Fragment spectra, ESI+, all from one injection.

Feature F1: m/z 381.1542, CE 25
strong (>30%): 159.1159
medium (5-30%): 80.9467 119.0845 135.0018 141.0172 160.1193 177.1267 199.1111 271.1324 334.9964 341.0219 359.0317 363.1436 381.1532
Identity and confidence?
Fragment formulas: 363.1436 C19H23O7+, 271.1324 C17H19O3+, 199.1111 C14H15O+, 159.1159 C12H15+. Ion formula C19H25O8+; adduct and structure open. (p = 0.99).

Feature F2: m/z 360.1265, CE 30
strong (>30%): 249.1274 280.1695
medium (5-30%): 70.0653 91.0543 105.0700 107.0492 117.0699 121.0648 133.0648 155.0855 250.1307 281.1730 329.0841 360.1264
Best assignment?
Fragment formulas: 280.1695 C19H22NO+, 249.1274 C18H17O+, 121.0648 C8H9O+, 117.0699 C9H9+, 107.0492 C7H7O+, 105.0700 C8H9+. Likely formula C19H21NO4S ([M+H]+, ion C19H22NO4S+). Class: Dibenzocycloheptenes. (p = 0.98).
Structure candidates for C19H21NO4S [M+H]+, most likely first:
- CNCCC=C1c2ccccc2CCc2ccc(OS(=O)(=O)O)cc21 (in silico): 0.13
- CNCCC=C1c2ccccc2CCc2cc(OS(=O)(=O)O)ccc21 (in silico): 0.07
- not listed: 0.80

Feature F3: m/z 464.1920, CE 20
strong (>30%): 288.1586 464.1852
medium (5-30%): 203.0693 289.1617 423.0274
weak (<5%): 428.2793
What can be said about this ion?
Main product ions: 288.1586 C17H22NO3+, 203.0693 C12H11O3+. Likely formula C23H29NO9 ([M+H]+, ion C23H30NO9+). (p = 0.93).
Structure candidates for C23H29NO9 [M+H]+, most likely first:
- COc1cc(C=CC=CC(=O)N2CCCCC2)ccc1OC1OC(C(=O)O)C(O)C(O)C1O (in silico): 0.20
- not listed: 0.80

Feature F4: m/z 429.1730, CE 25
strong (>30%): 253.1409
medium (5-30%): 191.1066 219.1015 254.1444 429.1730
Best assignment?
Assigned ions: 253.1409 C12H22NaO4+, 219.1015 C13H15O3+, 191.1066 C12H15O2+. Ion formula C18H30NaO10+; adduct and structure open. (p = 0.98).

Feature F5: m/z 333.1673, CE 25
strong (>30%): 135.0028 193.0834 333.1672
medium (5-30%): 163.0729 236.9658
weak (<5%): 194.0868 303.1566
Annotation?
Peaks explained: 303.1566 C16H24NaO4+, 193.0834 C9H14NaO3+, 163.0729 C8H12NaO2+. Likely formula C17H26O5 ([M+Na]+, ion C17H26NaO5+). (p = 0.94).

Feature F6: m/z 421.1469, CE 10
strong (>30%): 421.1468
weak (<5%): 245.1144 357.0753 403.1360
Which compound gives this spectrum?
Assigned ions: 403.1360 C19H24NaO8+, 245.1144 C13H18NaO3+. Ion formula C19H26NaO9+; adduct and structure open. (p = 0.91).

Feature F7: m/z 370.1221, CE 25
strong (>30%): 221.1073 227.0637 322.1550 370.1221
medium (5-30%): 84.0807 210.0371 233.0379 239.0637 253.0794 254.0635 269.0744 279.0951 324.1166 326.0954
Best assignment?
Fragments: 322.1550 C19H20N3O2+, 227.0637 C13H11N2S+, 221.1073 C15H13N2+. Likely formula C19H19N3O3S ([M+H]+, ion C19H20N3O3S+). Class: Benzothiazepines. (p = 0.91).
Structure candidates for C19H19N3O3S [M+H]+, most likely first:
- O=C(O)C[N+]1([O-])CCN(C2=Nc3ccccc3Sc3ccccc32)CC1 (in silico): 0.19
- not listed: 0.81

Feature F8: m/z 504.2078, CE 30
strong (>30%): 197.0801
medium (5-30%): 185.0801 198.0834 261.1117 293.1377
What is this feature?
Fragments: 293.1377 C16H21O5+, 197.0801 C10H13O4+. Likely formula C22H30O12 ([M+NH4]+, ion C22H34NO12+). (p = 0.94).

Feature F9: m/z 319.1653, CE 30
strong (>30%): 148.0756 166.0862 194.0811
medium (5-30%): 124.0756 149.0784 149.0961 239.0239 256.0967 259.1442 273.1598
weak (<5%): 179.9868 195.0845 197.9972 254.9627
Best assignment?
Peaks explained: 194.0811 C10H12NO3+, 166.0862 C9H12NO2+, 149.0961 C10H13O+, 148.0756 C9H10NO+. Likely formula C17H22N2O4 ([M+H]+, ion C17H23N2O4+). (p = 0.91).

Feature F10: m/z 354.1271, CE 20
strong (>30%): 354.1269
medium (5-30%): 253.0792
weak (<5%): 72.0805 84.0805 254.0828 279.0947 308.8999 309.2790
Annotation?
Assigned ions: 279.0947 C17H15N2S+, 253.0792 C15H13N2S+, 84.0805 C5H10N+, 72.0805 C4H10N+. Likely formula C19H19N3O2S ([M+H]+, ion C19H20N3O2S+). Class: Benzothiazepines. (p = 0.91).
Structure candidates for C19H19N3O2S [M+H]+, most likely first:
- O=C(O)CN1CCN(C2=Nc3ccccc3Sc3ccccc32)CC1 (in silico): 0.20
- not listed: 0.80

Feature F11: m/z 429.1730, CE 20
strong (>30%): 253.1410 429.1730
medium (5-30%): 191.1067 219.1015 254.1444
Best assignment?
Assigned ions: 253.1410 C12H22NaO4+, 219.1015 C13H15O3+, 191.1067 C12H15O2+. Ion formula C18H30NaO10+; adduct and structure open. (p = 0.98).

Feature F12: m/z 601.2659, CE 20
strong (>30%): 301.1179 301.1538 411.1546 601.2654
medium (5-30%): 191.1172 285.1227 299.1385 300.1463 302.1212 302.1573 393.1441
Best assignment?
Main product ions: 411.1546 C22H23N2O6+, 393.1441 C22H21N2O5+, 301.1538 C17H21N2O3+, 301.1179 C16H17N2O4+, 299.1385 C17H19N2O3+, 191.1172 C11H15N2O+. Likely formula C33H36N4O7 ([M+H]+, ion C33H37N4O7+). Class: Tetrapyrroles and derivatives. (p = 0.94).

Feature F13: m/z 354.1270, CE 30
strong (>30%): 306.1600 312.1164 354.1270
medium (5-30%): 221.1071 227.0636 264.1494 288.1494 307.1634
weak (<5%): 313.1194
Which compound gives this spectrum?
Peaks explained: 312.1164 C17H18N3OS+, 306.1600 C19H20N3O+. Likely formula C19H19N3O2S ([M+H]+, ion C19H20N3O2S+). (p = 0.94).
Structure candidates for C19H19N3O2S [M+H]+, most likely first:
- CC(=O)N1CCN(C2=Nc3ccccc3S(=O)c3ccccc32)CC1 (in silico): 0.22
- not listed: 0.78

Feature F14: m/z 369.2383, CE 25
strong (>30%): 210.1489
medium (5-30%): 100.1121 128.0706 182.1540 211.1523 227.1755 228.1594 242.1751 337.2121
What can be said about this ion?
Main product ions: 337.2121 C18H29N2O4+, 242.1751 C13H24NO3+, 210.1489 C12H20NO2+. Ion formula C19H33N2O5+; adduct and structure open. (p = 0.99).

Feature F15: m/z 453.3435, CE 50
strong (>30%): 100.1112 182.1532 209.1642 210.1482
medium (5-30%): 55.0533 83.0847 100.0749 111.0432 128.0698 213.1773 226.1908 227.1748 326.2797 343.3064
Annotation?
Assigned ions: 210.1482 C12H20NO2+, 100.1112 C6H14N+. Ion formula C24H45N4O4+; adduct and structure open. Class: Lactams. (p = 0.99).

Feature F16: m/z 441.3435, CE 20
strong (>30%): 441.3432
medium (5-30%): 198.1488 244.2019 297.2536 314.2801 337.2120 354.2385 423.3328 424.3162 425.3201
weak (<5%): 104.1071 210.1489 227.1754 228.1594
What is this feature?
Assigned ions: 424.3162 C23H42N3O4+, 423.3328 C23H43N4O3+, 354.2385 C18H32N3O4+, 314.2801 C17H36N3O2+, 244.2019 C12H26N3O2+, 198.1488 C11H20NO2+. Likely formula C23H44N4O4 ([M+H]+, ion C23H45N4O4+). (p = 0.98).

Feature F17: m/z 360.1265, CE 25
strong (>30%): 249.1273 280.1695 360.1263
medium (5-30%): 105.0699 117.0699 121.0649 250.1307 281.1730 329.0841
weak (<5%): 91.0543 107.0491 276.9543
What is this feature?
Likely formula C19H21NO4S ([M+H]+, ion C19H22NO4S+). Class: Dibenzocycloheptenes. (p = 0.97).
Structure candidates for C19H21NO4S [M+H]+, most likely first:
- CNCCC=C1c2ccccc2CCc2ccc(OS(=O)(=O)O)cc21 (in silico): 0.13
- CNCCC=C1c2ccccc2CCc2cc(OS(=O)(=O)O)ccc21 (in silico): 0.07
- not listed: 0.80

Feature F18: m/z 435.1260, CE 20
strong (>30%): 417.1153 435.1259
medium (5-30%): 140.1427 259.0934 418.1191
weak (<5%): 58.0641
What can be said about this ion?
Fragments: 417.1153 C19H22NaO9+, 259.0934 C13H16NaO4+. Ion formula C19H24NaO10+; adduct and structure open. (p = 0.94).

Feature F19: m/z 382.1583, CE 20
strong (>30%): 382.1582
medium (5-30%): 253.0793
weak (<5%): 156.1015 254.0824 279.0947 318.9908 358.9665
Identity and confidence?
Fragment formulas: 279.0947 C17H15N2S+, 253.0793 C15H13N2S+, 156.1015 C8H14NO2+. Likely formula C21H23N3O2S ([M+H]+, ion C21H24N3O2S+). Class: Benzothiazepines. (p = 0.95).

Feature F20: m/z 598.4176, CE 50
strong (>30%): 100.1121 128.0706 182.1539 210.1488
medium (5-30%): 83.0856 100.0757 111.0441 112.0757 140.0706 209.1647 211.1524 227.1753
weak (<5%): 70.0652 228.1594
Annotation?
Ion formula C30H56N5O7+; adduct and structure open. (p = 0.91).

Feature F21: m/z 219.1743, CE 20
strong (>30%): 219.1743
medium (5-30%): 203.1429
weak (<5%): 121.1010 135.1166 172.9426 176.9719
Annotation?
Peaks explained: 203.1429 C14H19O+, 135.1166 C10H15+, 121.1010 C9H13+. Ion formula C15H23O+; adduct and structure open. (p = 0.98).

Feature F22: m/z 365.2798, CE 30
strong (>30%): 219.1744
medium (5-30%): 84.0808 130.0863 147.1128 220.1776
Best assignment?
Main product ions: 219.1744 C15H23O+, 147.1128 C6H15N2O2+. Likely formula C21H36N2O3 ([M+H]+, ion C21H37N2O3+). Class: Carboxylic acids and derivatives. (p = 0.99).
Structure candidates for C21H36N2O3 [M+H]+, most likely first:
- CC(C)(C)c1cc(CNCCCCC(N)C(=O)O)cc(C(C)(C)C)c1O (in silico): 0.20
- not listed: 0.80

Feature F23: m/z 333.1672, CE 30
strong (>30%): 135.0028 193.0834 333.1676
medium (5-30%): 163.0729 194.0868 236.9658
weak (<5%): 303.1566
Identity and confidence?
Peaks explained: 193.0834 C9H14NaO3+, 163.0729 C8H12NaO2+. Likely formula C17H26O5 ([M+Na]+, ion C17H26NaO5+). (p = 0.94).

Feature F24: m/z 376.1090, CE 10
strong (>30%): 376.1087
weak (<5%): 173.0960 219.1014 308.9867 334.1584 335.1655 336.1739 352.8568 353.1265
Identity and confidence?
Likely formula C19H19N3O2S ([M+Na]+, ion C19H19N3NaO2S+). Class: Benzothiazepines. Another ion of the same compound would help confirm this. (p = 0.92).

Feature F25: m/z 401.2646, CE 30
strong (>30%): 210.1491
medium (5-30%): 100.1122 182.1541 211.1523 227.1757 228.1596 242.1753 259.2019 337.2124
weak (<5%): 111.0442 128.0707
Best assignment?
Assigned ions: 242.1753 C13H24NO3+, 210.1491 C12H20NO2+, 100.1122 C6H14N+. Likely formula C20H36N2O6 ([M+H]+, ion C20H37N2O6+). Class: Fatty Acyls. (p = 0.99).
Structure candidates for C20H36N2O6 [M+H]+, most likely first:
- COC(=O)CCCCC(=O)NCCCCCCNC(=O)CCCCC(=O)OC: 0.24
- O=C(O)CCCCCC(=O)NCCCCCCNC(=O)CCCCCC(=O)O: 0.03
- not listed: 0.73

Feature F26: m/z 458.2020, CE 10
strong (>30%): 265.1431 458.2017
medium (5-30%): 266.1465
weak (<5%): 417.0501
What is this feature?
Likely formula C21H28O10 ([M+NH4]+, ion C21H32NO10+). Class: Organooxygen compounds. (p = 0.93).
Structure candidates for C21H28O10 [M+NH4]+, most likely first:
- gamma-CEHC glucuronide, Cc1c(OC2OC(C(=O)O)C(O)C(O)C2O)cc2c(c1C)OC(C)(CCC(=O)O)CC2: 0.22
- not listed: 0.78

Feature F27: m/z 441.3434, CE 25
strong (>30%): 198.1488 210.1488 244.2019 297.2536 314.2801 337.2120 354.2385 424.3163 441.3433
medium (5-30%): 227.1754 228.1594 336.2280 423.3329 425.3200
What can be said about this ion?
Fragment formulas: 424.3163 C23H42N3O4+, 198.1488 C11H20NO2+. Likely formula C23H44N4O4 ([M+H]+, ion C23H45N4O4+). (p = 0.96).

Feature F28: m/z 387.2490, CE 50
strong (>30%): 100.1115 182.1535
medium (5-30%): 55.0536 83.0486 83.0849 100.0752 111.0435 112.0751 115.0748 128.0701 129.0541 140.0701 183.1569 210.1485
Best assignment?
Ion formula C19H35N2O6+; adduct and structure open. Another ion of the same compound would help confirm this. (p = 0.95).

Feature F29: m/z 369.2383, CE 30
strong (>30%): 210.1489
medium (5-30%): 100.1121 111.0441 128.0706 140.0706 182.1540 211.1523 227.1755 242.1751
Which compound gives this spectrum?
Fragments: 210.1489 C12H20NO2+, 182.1540 C11H20NO+, 128.0706 C6H10NO2+, 100.1121 C6H14N+. Ion formula C19H33N2O5+; adduct and structure open. (p = 0.99).

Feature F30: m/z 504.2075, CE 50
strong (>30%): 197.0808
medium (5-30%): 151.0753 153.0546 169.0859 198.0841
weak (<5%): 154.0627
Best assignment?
Likely formula C22H30O12 ([M+NH4]+, ion C22H34NO12+). (p = 0.95).

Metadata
Study organism: Homo sapiens
Title: Recurrent unidentified spectra of human plasma (consensus spectra)
